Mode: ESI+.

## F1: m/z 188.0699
146.0600 100 C9H8NO+
118.0650 25 C8H8N+
188.0709 23 precursor
145.1335 22
144.0807 20 C10H10N+
128.1069 20
86.0965 18
171.1491 11
114.0914 9
84.9598 8
56.9652 7
170.0603 6 C11H8NO+
72.0810 5
147.0634 5
Composition C11H10NO2+; not identified further. Estimated probability 0.99. Retention 0.8 min.

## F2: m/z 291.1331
273.1230 100 C15H17N2O3+
291.1335 83 precursor
227.1179 15 C14H15N2O+
245.1283 10 C14H17N2O2+
274.1266 7
126.0549 5 C6H8NO2+
75.0442 4
255.1122 4
84.0446 4
84.9599 4
214.1102 3
144.0659 2
102.0554 2
230.9307 2
Ion C15H19N2O4+, likely [M+H]+ of C15H18N2O4; structure open. Estimated probability 0.93. Retention 1.5 min.

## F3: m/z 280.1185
107.0491 100 C7H7O+
156.0655 38 C7H10NO3+
164.0931 26
262.1071 12 C14H16NO4+
128.0705 12 C6H10NO2+
99.0804 9 C6H11O+
81.0700 9 C6H9+
123.0805 9 C8H11O+
141.0908 8 C8H13O2+
114.0549 8 C5H8NO2+
257.0302 7
252.9118 6
86.0601 6 C4H8NO+
126.0547 5 C6H8NO2+
Ion C14H18NO5+, likely [M+H]+ of C14H17NO5; structure open. Estimated probability 0.95. Retention 1.6 min.

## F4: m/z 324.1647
174.0761 100 C7H12NO4+
224.1757 66
128.0706 62 C6H10NO2+
86.0600 36 C4H8NO+
102.0551 32 C4H8NO2+
100.0756 31 C5H10NO+
89.0597 26 C4H9O2+
107.0491 17 C7H7O+
103.0390 16 C4H7O3+
278.1582 15
225.1794 15
277.0944 14
87.0439 13 C4H7O2+
295.0479 13
Ion C13H26NO8+, likely [M+H]+ of C13H25NO8; structure open. Estimated probability 0.96. Retention 1.8 min.
Structure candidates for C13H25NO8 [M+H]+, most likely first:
- CC(NC(=O)COCCOCCOCCOCCO)C(=O)O (in silico) (0.07)
- NC(CCC(=O)OCCOCCOCCOCCO)C(=O)O (0.04)
- something else (0.89)

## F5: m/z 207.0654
121.0284 100 C7H5O2+
147.0441 95 C9H7O2+
184.9694 83
133.0649 53 C9H9O+
161.0598 38 C10H9O2+
84.9598 30
112.0757 27
174.9850 18
85.0285 14 C4H5O2+
189.0548 14 C11H9O3+
207.0663 11 precursor
179.0701 10 C10H11O3+
140.0706 10
143.9968 10
Composition C11H11O4+; not identified further. Estimated probability 0.95. Retention 1.8 min.

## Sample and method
Source: Homo sapiens
Acquired on: Q Exactive
Study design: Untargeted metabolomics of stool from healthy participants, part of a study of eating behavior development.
Method: C18 RP-UHPLC, Q Exactive, positive mode
Material: stool
Extract: ethanol-water (9:1)
Clinical group: healthy
Title: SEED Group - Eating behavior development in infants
